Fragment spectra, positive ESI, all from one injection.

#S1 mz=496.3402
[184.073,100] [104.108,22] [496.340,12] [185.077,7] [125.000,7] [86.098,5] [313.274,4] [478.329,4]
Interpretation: Fragments are those of a lysophosphatidylcholine. Mass fits LPC 16:0, C24H50NO7P, as [M+H]+. Branching and the place of the chain on the backbone are not determined. Retention 393 s.
Fragment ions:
- m/z 86.098 C5H12N+
- m/z 104.108 C5H14NO+
- m/z 125.000 C2H6O4P+
- m/z 184.073 C5H15NO4P+
- m/z 313.274 C19H37O3+
- m/z 478.329 C24H49NO6P+
- m/z 496.340 C24H51NO7P+ (precursor)

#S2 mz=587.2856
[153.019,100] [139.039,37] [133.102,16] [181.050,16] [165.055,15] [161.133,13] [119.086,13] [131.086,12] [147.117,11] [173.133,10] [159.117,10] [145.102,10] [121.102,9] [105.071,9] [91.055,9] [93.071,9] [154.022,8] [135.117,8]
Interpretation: Ion formula C32H43O10+; adduct and structure open. (p = 0.92). Retention 411 s.
Fragment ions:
- m/z 93.071 C7H9+
- m/z 105.071 C8H9+
- m/z 119.086 C9H11+
- m/z 121.102 C9H13+
- m/z 131.086 C10H11+
- m/z 133.102 C10H13+
- m/z 135.117 C10H15+
- m/z 139.039 C7H7O3+
- m/z 145.102 C11H13+
- m/z 147.117 C11H15+
- m/z 153.019 C7H5O4+
- m/z 159.117 C12H15+
- m/z 161.133 C12H17+
- m/z 165.055 C9H9O3+
- m/z 173.133 C13H17+
- m/z 181.050 C9H9O4+

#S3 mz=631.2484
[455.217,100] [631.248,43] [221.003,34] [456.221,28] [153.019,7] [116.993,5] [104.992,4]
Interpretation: No confident match or formula. Retention 417 s.

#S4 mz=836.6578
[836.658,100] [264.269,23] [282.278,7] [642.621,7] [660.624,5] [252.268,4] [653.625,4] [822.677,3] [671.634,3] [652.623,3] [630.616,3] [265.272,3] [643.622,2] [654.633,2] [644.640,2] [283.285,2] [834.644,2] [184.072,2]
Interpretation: [M+Na]+ of HexCer 41:1;O3, C47H91NO9. This ion alone may not settle the call. (p = 0.92). Retention 566 s.
Fragment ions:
- m/z 252.268 C17H34N+
- m/z 264.269 C18H34N+
- m/z 630.616 C40H81NNaO2+
- m/z 642.621 C43H80NO2+
- m/z 653.625 C45H81O2+
- m/z 654.633 C45H82O2+•
- m/z 836.658 C47H91NNaO9+ (precursor)

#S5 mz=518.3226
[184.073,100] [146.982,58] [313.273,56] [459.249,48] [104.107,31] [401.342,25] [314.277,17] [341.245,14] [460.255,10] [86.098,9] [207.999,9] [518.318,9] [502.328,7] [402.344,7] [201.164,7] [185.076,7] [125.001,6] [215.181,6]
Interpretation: Ion formula C24H50NNaO7P+; adduct and structure open. Class: Glycerophospholipids. (p = 1.00). Retention 390 s.
Fragment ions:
- m/z 104.107 C5H14NO+
- m/z 146.982 C2H5NaO4P+
- m/z 201.164 C15H21+
- m/z 207.999 C3H8NNaO6P+
- m/z 459.249 C21H41NaO7P+
- m/z 518.318 C24H50NNaO7P+ (precursor)

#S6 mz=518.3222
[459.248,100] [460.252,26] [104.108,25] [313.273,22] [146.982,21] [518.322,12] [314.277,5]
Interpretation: Tentative: LPC 16:0 (C24H50NO7P, [M+Na]+). Retention 393 s.
Fragment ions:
- m/z 104.108 C5H14NO+
- m/z 146.982 C2H5NaO4P+
- m/z 313.273 C19H37O3+
- m/z 459.248 C21H41NaO7P+
- m/z 518.322 C24H50NNaO7P+ (precursor)

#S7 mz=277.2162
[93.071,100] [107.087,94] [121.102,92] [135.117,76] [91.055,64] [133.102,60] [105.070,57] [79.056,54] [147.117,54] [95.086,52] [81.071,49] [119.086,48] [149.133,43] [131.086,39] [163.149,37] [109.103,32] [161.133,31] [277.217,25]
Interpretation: Ion formula C18H29O2+; adduct and structure open. (p = 1.00). Retention 446 s.
Fragment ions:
- m/z 91.055 C7H7+
- m/z 93.071 C7H9+
- m/z 95.086 C7H11+
- m/z 105.070 C8H9+
- m/z 107.087 C8H11+
- m/z 119.086 C9H11+
- m/z 121.102 C9H13+
- m/z 131.086 C10H11+
- m/z 133.102 C10H13+
- m/z 135.117 C10H15+
- m/z 147.117 C11H15+
- m/z 149.133 C11H17+
- m/z 161.133 C12H17+
- m/z 163.149 C12H19+
- m/z 277.217 C18H29O2+ (precursor)

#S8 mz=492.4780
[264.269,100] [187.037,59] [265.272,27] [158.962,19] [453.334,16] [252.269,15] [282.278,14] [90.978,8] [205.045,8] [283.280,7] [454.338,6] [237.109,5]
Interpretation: Lipid: Cer 18:1;O2/14:0 (C32H63NO3, [M+H-H2O]+). Retention 625 s.
Fragment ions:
- m/z 252.269 C17H34N+
- m/z 264.269 C18H34N+

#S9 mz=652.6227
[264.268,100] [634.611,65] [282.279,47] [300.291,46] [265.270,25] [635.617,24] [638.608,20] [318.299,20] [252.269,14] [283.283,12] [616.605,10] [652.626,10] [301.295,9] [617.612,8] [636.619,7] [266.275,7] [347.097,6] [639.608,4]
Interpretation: C41H82NO4+; most likely C41H81NO4 as [M+H]+. No structure assigned. Class: Organooxygen compounds. (p = 0.99). Retention 592 s.
Fragment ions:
- m/z 252.269 C17H34N+
- m/z 264.268 C18H34N+
- m/z 282.279 C18H36NO+
- m/z 300.291 C18H38NO2+
- m/z 616.605 C41H78NO2+
- m/z 638.608 C40H80NO4+
- m/z 652.626 C41H82NO4+ (precursor)

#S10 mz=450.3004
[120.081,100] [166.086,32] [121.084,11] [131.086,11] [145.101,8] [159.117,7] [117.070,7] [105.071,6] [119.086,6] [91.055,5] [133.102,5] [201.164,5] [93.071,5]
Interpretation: FA 20:5 amide of phenylalanine, C29H39NO3, [M+H]+ (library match). Retention 465 s.
Fragment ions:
- m/z 91.055 C7H7+
- m/z 93.071 C7H9+
- m/z 105.071 C8H9+
- m/z 117.070 C9H9+
- m/z 119.086 C9H11+
- m/z 120.081 C8H10N+
- m/z 131.086 C10H11+
- m/z 133.102 C10H13+
- m/z 145.101 C11H13+
- m/z 159.117 C12H15+
- m/z 166.086 C9H12NO2+
- m/z 201.164 C15H21+

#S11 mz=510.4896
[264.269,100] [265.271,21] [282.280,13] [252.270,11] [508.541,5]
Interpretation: Level 3: Cer 18:1;O2/14:0 | C32H63NO3 | [M+H]+. Retention 621 s.
Fragment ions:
- m/z 252.270 C17H34N+
- m/z 264.269 C18H34N+
- m/z 282.280 C18H36NO+

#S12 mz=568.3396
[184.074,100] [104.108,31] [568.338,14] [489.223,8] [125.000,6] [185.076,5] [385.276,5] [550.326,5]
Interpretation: LPC 22:6, C30H50NO7P, [M+H]+ (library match). The chain is known only by its carbons and double bonds. Retention 386 s.
Fragment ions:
- m/z 104.108 C5H14NO+
- m/z 125.000 C2H6O4P+
- m/z 184.074 C5H15NO4P+
- m/z 385.276 C25H37O3+
- m/z 568.338 C30H51NO7P+ (precursor)

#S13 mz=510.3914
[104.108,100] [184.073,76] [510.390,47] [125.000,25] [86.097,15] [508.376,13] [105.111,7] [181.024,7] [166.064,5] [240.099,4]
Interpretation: Lipid LPC O-18:0 (C26H56NO6P, [M+H]+), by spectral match. Retention 448 s.
Fragment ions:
- m/z 86.097 C5H12N+
- m/z 104.108 C5H14NO+
- m/z 125.000 C2H6O4P+
- m/z 184.073 C5H15NO4P+
- m/z 510.390 C26H57NO6P+ (precursor)

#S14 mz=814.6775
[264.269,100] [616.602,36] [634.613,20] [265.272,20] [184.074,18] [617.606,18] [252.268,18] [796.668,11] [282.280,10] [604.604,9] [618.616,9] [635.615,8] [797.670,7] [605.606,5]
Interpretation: C47H92NO9+; most likely C47H91NO9 as [M+H]+. No structure assigned. Class: Sphingolipids. (p = 0.99). Retention 569 s.
Fragment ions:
- m/z 184.074 C9H12O4+•
- m/z 264.269 C18H34N+
- m/z 282.280 C18H36NO+
- m/z 604.604 C40H78NO2+
- m/z 634.613 C41H80NO3+
- m/z 796.668 C47H90NO8+

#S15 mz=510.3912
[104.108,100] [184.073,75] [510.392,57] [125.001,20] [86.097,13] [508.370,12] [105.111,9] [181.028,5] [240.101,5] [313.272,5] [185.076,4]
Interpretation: Lipid LPC O-18:0 (C26H56NO6P, [M+H]+), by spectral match. Retention 451 s.
Fragment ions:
- m/z 86.097 C5H12N+
- m/z 104.108 C5H14NO+
- m/z 125.001 C2H6O4P+
- m/z 184.073 C5H15NO4P+
- m/z 510.392 C26H57NO6P+ (precursor)

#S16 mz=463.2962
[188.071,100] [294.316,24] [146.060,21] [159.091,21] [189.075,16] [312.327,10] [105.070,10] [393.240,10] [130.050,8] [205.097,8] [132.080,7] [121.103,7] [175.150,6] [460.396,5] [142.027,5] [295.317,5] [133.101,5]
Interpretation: C29H39N2O3+; most likely C29H38N2O3 as [M+H]+. No structure assigned. Class: Carboxylic acids and derivatives. (p = 0.91). Retention 439 s.
Fragment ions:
- m/z 105.070 C8H9+
- m/z 130.050 C5H8NO3+
- m/z 132.080 C9H10N+
- m/z 133.101 C10H13+
- m/z 146.060 C9H8NO+
- m/z 159.091 C10H11N2+
- m/z 188.071 C11H10NO2+
- m/z 205.097 C11H13N2O2+

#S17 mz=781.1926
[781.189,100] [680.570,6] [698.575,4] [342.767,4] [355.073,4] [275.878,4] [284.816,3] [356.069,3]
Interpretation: Unassigned. Retention 618 s.

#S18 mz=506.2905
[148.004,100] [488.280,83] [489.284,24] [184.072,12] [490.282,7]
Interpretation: C26H45NNaO5S+; most likely C26H45NO5S as [M+Na]+. No structure assigned. (p = 0.99). Retention 370 s.
Fragment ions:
- m/z 488.280 C26H43NNaO4S+
Structure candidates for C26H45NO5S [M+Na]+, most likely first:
- CC(CCC(=O)NCCS(=O)(=O)O)C1CCC2C3C(O)CC4CCCCC4(C)C3CCC12C: 8%
- CC(CCC(=O)NCCS(=O)(=O)O)C1CCC2C3CCC4CC(O)CCC4(C)C3CC(C)C12: 4%
- other: 88%

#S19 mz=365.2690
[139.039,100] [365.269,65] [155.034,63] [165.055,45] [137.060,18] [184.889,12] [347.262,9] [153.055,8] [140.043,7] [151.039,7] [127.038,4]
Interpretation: Ion formula C22H37O4+; adduct and structure open. Class: Organooxygen compounds. (p = 1.00). Retention 524 s.
Fragment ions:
- m/z 137.060 C8H9O2+
- m/z 139.039 C7H7O3+
- m/z 151.039 C8H7O3+
- m/z 153.055 C8H9O3+
- m/z 155.034 C7H7O4+
- m/z 165.055 C9H9O3+
- m/z 365.269 C22H37O4+ (precursor)

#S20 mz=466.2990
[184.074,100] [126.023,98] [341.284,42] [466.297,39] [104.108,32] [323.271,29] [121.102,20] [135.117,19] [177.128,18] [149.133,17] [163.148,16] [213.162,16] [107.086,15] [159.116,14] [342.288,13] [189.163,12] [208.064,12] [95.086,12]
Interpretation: Level 4: C26H44NO4S+. Retention 365 s.
Fragment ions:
- m/z 95.086 C7H11+
- m/z 104.108 C5H14NO+
- m/z 107.086 C8H11+
- m/z 121.102 C9H13+
- m/z 126.023 C2H8NO3S+
- m/z 135.117 C10H15+
- m/z 149.133 C11H17+
- m/z 163.148 C12H19+
- m/z 177.128 C12H17O+
- m/z 184.074 C9H12O4+•
- m/z 189.163 C14H21+
- m/z 208.064 C7H14NO4S+
- m/z 341.284 C24H37O+
- m/z 466.297 C26H44NO4S+ (precursor)

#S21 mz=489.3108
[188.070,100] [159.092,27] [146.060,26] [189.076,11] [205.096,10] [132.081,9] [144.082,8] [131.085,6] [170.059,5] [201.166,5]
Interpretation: Lipid FA 20:5 amide of tryptophan (C31H40N2O3, [M+H]+), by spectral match. Class: N-acyl amide. Retention 454 s.
Fragment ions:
- m/z 132.081 C9H10N+
- m/z 144.082 C10H10N+
- m/z 146.060 C9H8NO+
- m/z 159.092 C10H11N2+
- m/z 188.070 C11H10NO2+

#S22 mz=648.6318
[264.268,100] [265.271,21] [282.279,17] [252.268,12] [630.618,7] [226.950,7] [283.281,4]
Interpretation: Cer 18:1;O2/24:1, C42H81NO3, [M+H]+; ceramide by its class-specific fragments. Retention 730 s.
Fragment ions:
- m/z 264.268 C18H34N+
- m/z 282.279 C18H36NO+
- m/z 630.618 C42H80NO2+

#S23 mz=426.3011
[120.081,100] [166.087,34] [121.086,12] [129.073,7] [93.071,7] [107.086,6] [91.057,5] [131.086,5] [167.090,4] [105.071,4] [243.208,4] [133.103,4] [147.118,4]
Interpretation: C27H40NO3+; most likely C27H39NO3 as [M+H]+. No structure assigned. Class: Carboxylic acids and derivatives. (p = 0.96). Retention 470 s.
Fragment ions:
- m/z 93.071 C7H9+
- m/z 107.086 C8H11+
- m/z 120.081 C8H10N+
- m/z 131.086 C10H11+
- m/z 147.118 C11H15+
- m/z 166.087 C9H12NO2+

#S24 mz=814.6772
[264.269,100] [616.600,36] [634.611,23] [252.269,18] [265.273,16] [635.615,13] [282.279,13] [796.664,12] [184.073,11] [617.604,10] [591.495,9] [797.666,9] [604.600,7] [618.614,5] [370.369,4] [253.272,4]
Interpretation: [M+H]+ of HexCer 41:1;O3, C47H91NO9. (p = 0.94). Retention 602 s.
Fragment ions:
- m/z 184.073 C9H12O4+•
- m/z 252.269 C17H34N+
- m/z 264.269 C18H34N+
- m/z 282.279 C18H36NO+
- m/z 370.369 C23H48NO2+
- m/z 635.615 C45H79O+

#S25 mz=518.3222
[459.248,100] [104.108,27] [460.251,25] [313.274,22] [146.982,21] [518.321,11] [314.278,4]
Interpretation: [M+Na]+ of LPC 16:0, C24H50NO7P. (p = 0.96). Retention 395 s.
Fragment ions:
- m/z 104.108 C5H14NO+
- m/z 146.982 C2H5NaO4P+
- m/z 313.274 C19H37O3+
- m/z 459.248 C21H41NaO7P+
- m/z 518.321 C24H50NNaO7P+ (precursor)

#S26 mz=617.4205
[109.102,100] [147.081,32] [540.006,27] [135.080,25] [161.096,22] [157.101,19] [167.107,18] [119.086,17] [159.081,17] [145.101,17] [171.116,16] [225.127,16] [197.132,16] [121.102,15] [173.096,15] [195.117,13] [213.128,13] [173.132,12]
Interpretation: C40H57O5+; most likely C40H56O5 as [M+H]+. No structure assigned. Class: Prenol lipids. (p = 0.94). Retention 449 s.
Fragment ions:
- m/z 109.102 C8H13+
- m/z 119.086 C9H11+
- m/z 121.102 C9H13+
- m/z 135.080 C9H11O+
- m/z 145.101 C11H13+
- m/z 147.081 C10H11O+
- m/z 157.101 C12H13+
- m/z 159.081 C11H11O+
- m/z 161.096 C11H13O+
- m/z 167.107 C10H15O2+
- m/z 173.096 C12H13O+
- m/z 173.132 C13H17+
- m/z 195.117 C15H15+
- m/z 197.132 C15H17+
- m/z 213.128 C15H17O+
- m/z 225.127 C16H17O+
Structure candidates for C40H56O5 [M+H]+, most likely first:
- Fucoxanthinol, CC(C=C=C1C(C)(C)CC(O)CC1(C)O)=CC=CC(C)=CC=CC=C(C)C=CC=C(C)C(=O)CC12OC1(C)CC(O)CC2(C)C: 44%
- Allenicmytiloxanthin, CC(C=C=C1C(C)(C)CC(O)CC1(C)O)=CC=CC(C)=CC=CC=C(C)C=CC=C(C)C(O)=CC(=O)C1(C)CC(O)CC1(C)C: 5%
- CC(C=CC=C(C)C=CC12OC1(C)CC(O)CC2(C)C)=CC=CC=C(C)C=CC=C(C=C=C1C(C)(C)CC(O)CC1(C)O)CO: 5%
- other: 46%

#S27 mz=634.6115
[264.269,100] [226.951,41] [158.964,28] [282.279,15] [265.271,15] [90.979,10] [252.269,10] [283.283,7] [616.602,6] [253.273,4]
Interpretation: Fragments are those of a ceramide. Mass fits Cer 18:1;O2/23:1, C41H79NO3, as [M+H]+. Retention 671 s.
Fragment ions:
- m/z 252.269 C17H34N+
- m/z 264.269 C18H34N+
- m/z 282.279 C18H36NO+
- m/z 616.602 C41H78NO2+

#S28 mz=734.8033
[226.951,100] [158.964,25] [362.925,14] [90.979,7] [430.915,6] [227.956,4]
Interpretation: Unassigned. Retention 709 s.

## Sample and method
Source: Kyphosus hawaiiensis
Instrument: maXis
Preparation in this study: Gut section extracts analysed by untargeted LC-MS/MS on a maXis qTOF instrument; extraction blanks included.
Treatment: wild diet
Setting: wild-caught
Material: gut (foregut or midgut)
Study: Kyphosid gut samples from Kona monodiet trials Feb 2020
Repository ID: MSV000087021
